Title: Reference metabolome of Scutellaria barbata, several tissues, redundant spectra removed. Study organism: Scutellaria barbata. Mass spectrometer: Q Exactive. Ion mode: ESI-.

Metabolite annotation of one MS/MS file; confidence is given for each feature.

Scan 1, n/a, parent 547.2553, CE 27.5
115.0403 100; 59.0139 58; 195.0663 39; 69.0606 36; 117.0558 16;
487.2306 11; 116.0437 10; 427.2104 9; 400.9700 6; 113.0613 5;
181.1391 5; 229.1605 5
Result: Composition C29H39O10-; not identified further. (p = 1.00).
Annotated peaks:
m/z 229.1605 C16H21O-
m/z 195.0663 C10H11O4-
m/z 117.0558 C5H9O3-
m/z 115.0403 C5H7O3-
m/z 113.0613 C6H9O2-
m/z 59.0139 C2H3O2-

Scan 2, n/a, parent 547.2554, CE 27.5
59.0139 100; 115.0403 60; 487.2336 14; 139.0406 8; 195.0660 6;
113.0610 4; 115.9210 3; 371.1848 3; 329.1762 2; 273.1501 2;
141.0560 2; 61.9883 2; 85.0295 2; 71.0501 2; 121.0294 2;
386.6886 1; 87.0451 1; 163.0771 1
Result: Composition C29H39O10-; not identified further. (p = 1.00).
Annotated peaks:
m/z 487.2336 C27H35O8- (C2H4O2 lost)
m/z 195.0660 C10H11O4-
m/z 139.0406 C7H7O3-
m/z 115.0403 C5H7O3-
m/z 59.0139 C2H3O2-

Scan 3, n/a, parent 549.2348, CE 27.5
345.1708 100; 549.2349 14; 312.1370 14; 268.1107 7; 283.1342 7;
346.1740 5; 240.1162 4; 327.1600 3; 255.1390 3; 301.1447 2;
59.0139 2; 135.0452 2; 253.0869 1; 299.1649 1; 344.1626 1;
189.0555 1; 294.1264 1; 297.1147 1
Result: Likely formula C28H38O11 ([M-H]-, ion C28H37O11-). Likely class: Prenol lipids. (p = 0.95).
Annotated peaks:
m/z 549.2349 C28H37O11- (precursor)
m/z 345.1708 C20H25O5-
m/z 312.1370 C19H20O4-•
m/z 283.1342 C18H19O3-

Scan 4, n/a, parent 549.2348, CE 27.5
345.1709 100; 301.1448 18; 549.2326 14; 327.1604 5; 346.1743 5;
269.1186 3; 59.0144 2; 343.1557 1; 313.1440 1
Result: Likely formula C28H38O11 ([M-H]-, ion C28H37O11-). Likely class: Prenol lipids. (p = 0.98).
Annotated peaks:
m/z 549.2326 C28H37O11- (precursor)
m/z 345.1709 C20H25O5-
m/z 327.1604 C20H23O4-
m/z 301.1448 C18H21O4-

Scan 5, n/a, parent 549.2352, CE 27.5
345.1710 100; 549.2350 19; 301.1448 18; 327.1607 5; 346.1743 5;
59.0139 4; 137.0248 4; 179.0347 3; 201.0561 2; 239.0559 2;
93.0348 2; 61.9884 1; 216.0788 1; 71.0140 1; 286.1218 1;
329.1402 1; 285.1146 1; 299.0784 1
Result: Likely formula C28H38O11 ([M-H]-, ion C28H37O11-). Likely class: Prenol lipids. (p = 0.97).
Annotated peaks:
m/z 549.2350 C28H37O11- (precursor)
m/z 345.1710 C20H25O5-
m/z 327.1607 C20H23O4-
m/z 301.1448 C18H21O4-

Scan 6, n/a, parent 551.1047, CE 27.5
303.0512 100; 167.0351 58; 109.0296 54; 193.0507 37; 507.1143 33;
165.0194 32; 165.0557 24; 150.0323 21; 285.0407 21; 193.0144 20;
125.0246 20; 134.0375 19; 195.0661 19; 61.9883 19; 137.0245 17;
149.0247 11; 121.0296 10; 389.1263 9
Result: Composition C24H23O15-; not identified further. (p = 0.99).
Annotated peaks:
m/z 507.1143 C23H23O13- (CO2 lost)
m/z 303.0512 C15H11O7-
m/z 285.0407 C15H9O6-
m/z 195.0661 C10H11O4-
m/z 193.0507 C10H9O4-
m/z 193.0144 C9H5O5-
m/z 167.0351 C8H7O4-
m/z 165.0557 C9H9O3-
m/z 165.0194 C8H5O4-
m/z 150.0323 C8H6O3-•
m/z 149.0247 C8H5O3-
m/z 137.0245 C7H5O3-
m/z 134.0375 C8H6O2-•
m/z 125.0246 C6H5O3-
m/z 121.0296 C7H5O2-
m/z 109.0296 C6H5O2-

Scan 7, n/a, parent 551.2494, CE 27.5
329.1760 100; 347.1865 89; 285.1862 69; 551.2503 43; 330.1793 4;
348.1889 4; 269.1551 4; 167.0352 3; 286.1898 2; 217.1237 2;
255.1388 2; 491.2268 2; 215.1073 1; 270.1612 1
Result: Likely formula C28H40O11 ([M-H]-, ion C28H39O11-). Likely class: Prenol lipids. (p = 0.98).
Annotated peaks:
m/z 551.2503 C28H39O11- (precursor)
m/z 347.1865 C20H27O5-
m/z 329.1760 C20H25O4-
m/z 285.1862 C19H25O2-

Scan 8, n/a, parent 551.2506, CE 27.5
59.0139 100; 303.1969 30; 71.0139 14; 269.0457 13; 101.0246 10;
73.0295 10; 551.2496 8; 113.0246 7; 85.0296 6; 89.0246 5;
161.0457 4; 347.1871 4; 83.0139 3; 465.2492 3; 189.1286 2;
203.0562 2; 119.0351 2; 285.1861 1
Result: Likely formula C28H40O11 ([M-H]-, ion C28H39O11-). (p = 0.99).
Annotated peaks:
m/z 551.2496 C28H39O11- (precursor)
m/z 303.1969 C19H27O3-
m/z 269.0457 C15H9O5-
m/z 161.0457 C6H9O5-
m/z 113.0246 C5H5O3-
m/z 101.0246 C4H5O3-
m/z 89.0246 C3H5O3-
m/z 85.0296 C4H5O2-
m/z 73.0295 C3H5O2-
m/z 71.0139 C3H3O2-
m/z 59.0139 C2H3O2-

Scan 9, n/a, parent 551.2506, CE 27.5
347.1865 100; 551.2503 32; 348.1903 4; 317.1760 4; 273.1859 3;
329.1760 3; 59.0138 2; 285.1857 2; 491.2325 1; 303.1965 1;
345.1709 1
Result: Likely formula C28H40O11 ([M-H]-, ion C28H39O11-). Likely class: Prenol lipids. (p = 0.96).
Annotated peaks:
m/z 551.2503 C28H39O11- (precursor)
m/z 347.1865 C20H27O5-

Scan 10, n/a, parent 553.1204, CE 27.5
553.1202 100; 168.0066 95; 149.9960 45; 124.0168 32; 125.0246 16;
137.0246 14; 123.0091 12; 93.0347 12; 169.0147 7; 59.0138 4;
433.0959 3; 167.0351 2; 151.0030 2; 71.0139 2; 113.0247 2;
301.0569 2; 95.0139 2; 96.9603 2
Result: Likely formula C24H26O15 ([M-H]-, ion C24H25O15-). (p = 0.92).
Annotated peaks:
m/z 553.1202 C24H25O15- (precursor)
m/z 169.0147 C7H5O5-
m/z 168.0066 C7H4O5-•
m/z 137.0246 C7H5O3-
m/z 125.0246 C6H5O3-
m/z 124.0168 C6H4O3-•
m/z 93.0347 C6H5O-

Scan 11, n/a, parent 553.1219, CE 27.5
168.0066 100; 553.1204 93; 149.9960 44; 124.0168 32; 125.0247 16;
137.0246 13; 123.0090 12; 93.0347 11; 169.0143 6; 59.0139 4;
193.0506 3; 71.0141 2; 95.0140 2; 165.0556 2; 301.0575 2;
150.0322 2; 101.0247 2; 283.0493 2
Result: Likely formula C24H26O15 ([M-H]-, ion C24H25O15-). (p = 0.92).
Annotated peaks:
m/z 553.1204 C24H25O15- (precursor)
m/z 169.0143 C7H5O5-
m/z 168.0066 C7H4O5-•
m/z 137.0246 C7H5O3-
m/z 125.0247 C6H5O3-
m/z 124.0168 C6H4O3-•
m/z 93.0347 C6H5O-
m/z 59.0139 C2H3O2-

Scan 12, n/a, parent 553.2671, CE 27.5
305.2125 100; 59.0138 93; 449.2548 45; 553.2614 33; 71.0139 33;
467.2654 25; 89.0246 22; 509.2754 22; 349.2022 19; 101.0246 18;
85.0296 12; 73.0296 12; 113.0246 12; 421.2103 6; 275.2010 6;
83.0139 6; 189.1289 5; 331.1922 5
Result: Level 3: related to the [M-H]- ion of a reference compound, C=C1C(OC2OC(CO)C(O)C(O)C2O)CC2C(C)(C)C(O)CCC2(C)C1CCC(C)=CCOC(=O)CC(=O)O, with -CH4 (-16.0313 Da). Formula C28H42O11, [M-H]-. Treat the relationship as a lead only.
Annotated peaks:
m/z 553.2614 C28H41O11- (precursor)
m/z 509.2754 C27H41O9- (CO2 lost)
m/z 467.2654 C25H39O8- (C3H2O3 lost)
m/z 449.2548 C25H37O7-
m/z 113.0246 C5H5O3-
m/z 101.0246 C4H5O3-
m/z 89.0246 C3H5O3-
m/z 85.0296 C4H5O2-
m/z 83.0139 C4H3O2-
m/z 73.0296 C3H5O2-
m/z 71.0139 C3H3O2-
m/z 59.0138 C2H3O2-

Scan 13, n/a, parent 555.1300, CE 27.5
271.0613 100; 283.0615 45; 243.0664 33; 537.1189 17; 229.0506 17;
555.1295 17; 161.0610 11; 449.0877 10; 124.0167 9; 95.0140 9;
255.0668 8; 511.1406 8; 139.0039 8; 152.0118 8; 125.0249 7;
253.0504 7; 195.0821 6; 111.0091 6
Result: Composition C31H23O10-; not identified further. (p = 0.99).
Annotated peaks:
m/z 555.1295 C31H23O10- (precursor)
m/z 537.1189 C31H21O9- (H2O lost)
m/z 511.1406 C30H23O8- (CO2 lost)
m/z 449.0877 C24H17O9-
m/z 283.0615 C16H11O5-
m/z 271.0613 C15H11O5-
m/z 255.0668 C15H11O4-
m/z 253.0504 C15H9O4-
m/z 243.0664 C14H11O4-
m/z 229.0506 C13H9O4-
m/z 195.0821 C14H11O-
m/z 161.0610 C10H9O2-
m/z 125.0249 C6H5O3-
m/z 111.0091 C5H3O3-
m/z 95.0140 C5H3O2-

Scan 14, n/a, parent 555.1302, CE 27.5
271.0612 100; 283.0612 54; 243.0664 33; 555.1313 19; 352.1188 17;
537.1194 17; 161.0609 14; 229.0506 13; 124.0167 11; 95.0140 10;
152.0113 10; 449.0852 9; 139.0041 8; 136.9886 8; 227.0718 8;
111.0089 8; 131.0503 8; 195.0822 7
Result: Composition C31H23O10-; not identified further. (p = 0.99).
Annotated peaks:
m/z 555.1313 C31H23O10- (precursor)
m/z 537.1194 C31H21O9- (H2O lost)
m/z 283.0612 C16H11O5-
m/z 271.0612 C15H11O5-
m/z 243.0664 C14H11O4-
m/z 229.0506 C13H9O4-
m/z 227.0718 C14H11O3-
m/z 195.0822 C14H11O-
m/z 161.0609 C10H9O2-
m/z 152.0113 C7H4O4-•
m/z 131.0503 C9H7O-
m/z 124.0167 C6H4O3-•
m/z 111.0089 C5H3O3-
m/z 95.0140 C5H3O2-

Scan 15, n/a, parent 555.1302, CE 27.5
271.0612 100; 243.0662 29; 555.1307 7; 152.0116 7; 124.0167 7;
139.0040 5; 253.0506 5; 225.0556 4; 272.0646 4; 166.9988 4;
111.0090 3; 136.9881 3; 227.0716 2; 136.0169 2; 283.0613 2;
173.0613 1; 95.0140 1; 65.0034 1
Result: Composition C31H23O10-; not identified further. (p = 0.99).
Annotated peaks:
m/z 555.1307 C31H23O10- (precursor)
m/z 271.0612 C15H11O5-
m/z 253.0506 C15H9O4-
m/z 243.0662 C14H11O4-
m/z 225.0556 C14H9O3-

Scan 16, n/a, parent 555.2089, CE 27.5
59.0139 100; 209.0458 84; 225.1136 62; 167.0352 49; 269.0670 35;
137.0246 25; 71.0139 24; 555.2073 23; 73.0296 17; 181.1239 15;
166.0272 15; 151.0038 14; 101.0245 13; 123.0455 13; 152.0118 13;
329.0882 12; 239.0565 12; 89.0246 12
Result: Composition C26H35O13-; not identified further. (p = 0.99).
Annotated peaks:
m/z 555.2073 C26H35O13- (precursor)
m/z 329.0882 C14H17O9-
m/z 269.0670 C12H13O7-
m/z 239.0565 C11H11O6-
m/z 225.1136 C12H17O4-
m/z 209.0458 C10H9O5-
m/z 181.1239 C11H17O2-
m/z 167.0352 C8H7O4-
m/z 166.0272 C8H6O4-•
m/z 152.0118 C7H4O4-•
m/z 137.0246 C7H5O3-
m/z 123.0455 C7H7O2-
m/z 101.0245 C4H5O3-
m/z 89.0246 C3H5O3-
m/z 73.0296 C3H5O2-
m/z 71.0139 C3H3O2-
m/z 59.0139 C2H3O2-

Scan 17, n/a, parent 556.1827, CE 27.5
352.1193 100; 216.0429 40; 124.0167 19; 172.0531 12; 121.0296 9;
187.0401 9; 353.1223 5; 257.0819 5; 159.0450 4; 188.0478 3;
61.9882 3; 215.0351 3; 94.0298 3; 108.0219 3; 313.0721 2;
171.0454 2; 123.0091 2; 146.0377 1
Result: Likely formula C28H31NO11 ([M-H]-, ion C28H30NO11-). (p = 0.90).
Annotated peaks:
m/z 352.1193 C20H18NO5-
m/z 257.0819 C15H13O4-
m/z 216.0429 C12H8O4-•
m/z 187.0401 C11H7O3-
m/z 172.0531 C11H8O2-•
m/z 124.0167 C6H4O3-•
m/z 121.0296 C7H5O2-

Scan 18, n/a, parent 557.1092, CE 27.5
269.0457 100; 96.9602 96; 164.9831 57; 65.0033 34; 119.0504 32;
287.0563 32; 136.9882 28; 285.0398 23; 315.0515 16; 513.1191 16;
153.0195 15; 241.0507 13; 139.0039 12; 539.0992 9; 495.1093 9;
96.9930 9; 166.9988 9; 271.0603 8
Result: Composition C30H21O11-; not identified further. (p = 0.97).
Annotated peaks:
m/z 539.0992 C30H19O10- (H2O lost)
m/z 513.1191 C29H21O9- (CO2 lost)
m/z 495.1093 C29H19O8- (CH2O3 lost)
m/z 315.0515 C16H11O7-
m/z 287.0563 C15H11O6-
m/z 285.0398 C15H9O6-
m/z 269.0457 C15H9O5-
m/z 241.0507 C14H9O4-
m/z 153.0195 C7H5O4-
m/z 119.0504 C8H7O-
m/z 96.9930 C4HO3-
m/z 65.0033 C4HO-

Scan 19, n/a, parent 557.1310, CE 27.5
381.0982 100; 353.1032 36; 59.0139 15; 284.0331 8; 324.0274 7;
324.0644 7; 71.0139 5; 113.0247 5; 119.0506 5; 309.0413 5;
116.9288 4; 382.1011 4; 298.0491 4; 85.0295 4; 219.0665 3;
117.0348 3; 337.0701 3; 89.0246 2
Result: Likely formula C27H26O13 ([M-H]-, ion C27H25O13-). (p = 0.96).
Annotated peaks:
m/z 381.0982 C21H17O7-
m/z 353.1032 C20H17O6-
m/z 309.0413 C17H9O6-
m/z 119.0506 C8H7O-
m/z 113.0247 C5H5O3-
m/z 71.0139 C3H3O2-
m/z 59.0139 C2H3O2-

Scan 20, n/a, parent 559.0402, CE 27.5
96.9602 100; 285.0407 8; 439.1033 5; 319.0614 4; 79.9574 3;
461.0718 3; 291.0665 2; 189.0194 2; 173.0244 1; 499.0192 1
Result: C21H19O16S- fits the precursor and fragments; [M-H]- of C21H20O16S. Structure not assigned.
Annotated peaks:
m/z 285.0407 C15H9O6-
m/z 96.9602 HO4S-
